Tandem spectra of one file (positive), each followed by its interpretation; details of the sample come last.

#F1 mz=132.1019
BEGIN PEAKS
	72.9374, 12
	86.0965, 100 "C5H12N+"
	89.0020, 5
	90.9477, 4
	113.9637, 11
	132.1019, 3 "C6H14NO2+ (precursor)"
END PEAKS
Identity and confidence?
Likely formula C6H13NO2 ([M+H]+, ion C6H14NO2+). Likely class: Carboxylic acids and derivatives. Observed at 0.6 min.
Possible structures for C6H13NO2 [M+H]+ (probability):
Leucine, CC(C)CC(N)C(=O)O, p=29%
Isoleucine, CCC(C)C(N)C(=O)O, p=12%
Norleucine, CCCCC(N)C(=O)O, p=5%
none of these, p=54%

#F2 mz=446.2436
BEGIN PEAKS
	70.0655, 31 "C4H8N+"
	72.0811, 8 "C4H10N+"
	84.0446, 3
	84.0809, 36 "C5H10N+"
	86.0602, 3
	86.0965, 11 "C5H12N+"
	101.1074, 5 "C5H13N2+"
	104.0528, 5 "C4H10NS+"
	127.0867, 8 "C6H11N2O+"
	129.1023, 100 "C6H13N2O+"
	130.0687, 5 "C6H12NS+"
	130.0863, 6 "C6H12NO2+"
	147.1129, 13 "C6H15N2O2+"
	175.0901, 6 "C7H15N2OS+"
	226.1551, 8 "C11H20N3O2+"
	228.1705, 4
	244.1658, 34 "C11H22N3O3+"
	446.2414, 11 "C19H36N5O5S+ (precursor)"
END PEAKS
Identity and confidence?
Likely formula C19H35N5O5S ([M+H]+, ion C19H36N5O5S+). Likely class: Polypeptides. Observed at 0.7 min.
Possible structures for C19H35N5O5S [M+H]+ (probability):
CSCCC(NC(=O)C(C)N)C(=O)NC(CCCCN)C(=O)N1CCCC1C(=O)O (in silico), p=13%
none of these, p=87%

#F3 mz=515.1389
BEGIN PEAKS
	70.0290, 8 "C3H4NO+"
	70.0654, 59 "C4H8N+"
	84.0446, 33 "C4H6NO+"
	86.0604, 13 "C4H8NO+"
	102.0550, 27 "C4H8NO2+"
	113.0710, 36 "C5H9N2O+"
	127.0866, 72 "C6H11N2O+"
	129.1019, 7 "C6H13N2O+"
	130.0502, 15 "C5H8NO3+"
	131.0818, 10 "C5H11N2O2+"
	141.0659, 33 "C6H9N2O2+"
	148.0604, 12 "C5H10NO4+"
	155.0815, 32 "C7H11N2O2+"
	171.0763, 6 "C7H11N2O3+"
	187.1080, 8 "C8H15N2O3+"
	206.0923, 6 "C10H12N3O2+"
	224.1028, 20 "C10H14N3O3+"
	239.0424, 12 "C6H12N2O6P+"
	241.0819, 16 "C10H13N2O5+"
	242.1135, 11 "C10H16N3O4+"
	252.0975, 26 "C11H14N3O4+"
	259.0924, 26 "C10H15N2O6+"
	270.1086, 100 "C11H16N3O5+"
	277.1018, 6
	368.0855, 8 "C11H19N3O9P+"
	396.1868, 9
	399.1514, 7 "C14H28N2O9P+"
	417.1618, 33 "C16H25N4O9+"
END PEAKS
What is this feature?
Likely formula C16H27N4O13P ([M+H]+, ion C16H28N4O13P+). Likely class: Polypeptides. Observed at 0.9 min.

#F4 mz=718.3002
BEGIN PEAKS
	70.0655, 68 "C4H8N+"
	86.0968, 5 "C5H12N+"
	91.8906, 4
	120.0809, 18 "C8H10N+"
	136.0758, 50 "C8H10NO+"
	245.1134, 100
	283.1443, 25
	311.1389, 13 "C18H19N2O3+"
	408.1792, 7
END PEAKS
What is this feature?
C36H41FN7O8+ fits the precursor and fragments; [M+H]+ of C36H40FN7O8. Structure not assigned. Observed at 4.7 min.

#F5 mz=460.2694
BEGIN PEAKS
	113.0597, 18 "C6H9O2+"
	119.0858, 8 "C9H11+"
	131.0703, 4 "C6H11O3+"
	133.0648, 100 "C9H9O+"
	151.0758, 3
	263.1281, 14 "C15H19O4+"
	281.1384, 17 "C15H21O5+"
END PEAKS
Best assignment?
Ion formula probably C26H38NO6+. Observed at 10.7 min.

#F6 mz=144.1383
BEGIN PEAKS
	56.0500, 1 "C3H6N+"
	58.0655, 2 "C3H8N+"
	72.0811, 14 "C4H10N+"
	74.0967, 5 "C4H12N+"
	86.0966, 2 "C5H12N+"
	98.0965, 7 "C6H12N+"
	100.1121, 10 "C6H14N+"
	101.1154, 1
	115.1184, 1
	116.1073, 2 "C6H14NO+"
	126.1279, 1 "C8H16N+"
	144.1383, 100 "C8H18NO+ (precursor)"
END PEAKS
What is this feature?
Likely formula C8H17NO ([M+H]+, ion C8H18NO+). Observed at 12.1 min.
Possible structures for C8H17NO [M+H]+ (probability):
3-(diethylamino)butan-2-one, CCN(CC)C(C)C(C)=O, p=16%
none of these, p=84%

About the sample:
MS platform: Q Exactive
Preparation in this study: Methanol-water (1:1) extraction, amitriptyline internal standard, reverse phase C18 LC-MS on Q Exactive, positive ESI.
This injection: medium: diluted BHI; setting: anaerobic; extract: methanol-water (1:1); run type: medium control; treatment: IQ; time: 12 h; method: C18 reverse phase, positive ESI, Q Exactive
Dataset: Bacteroides thetaiotaomicron
Keywords: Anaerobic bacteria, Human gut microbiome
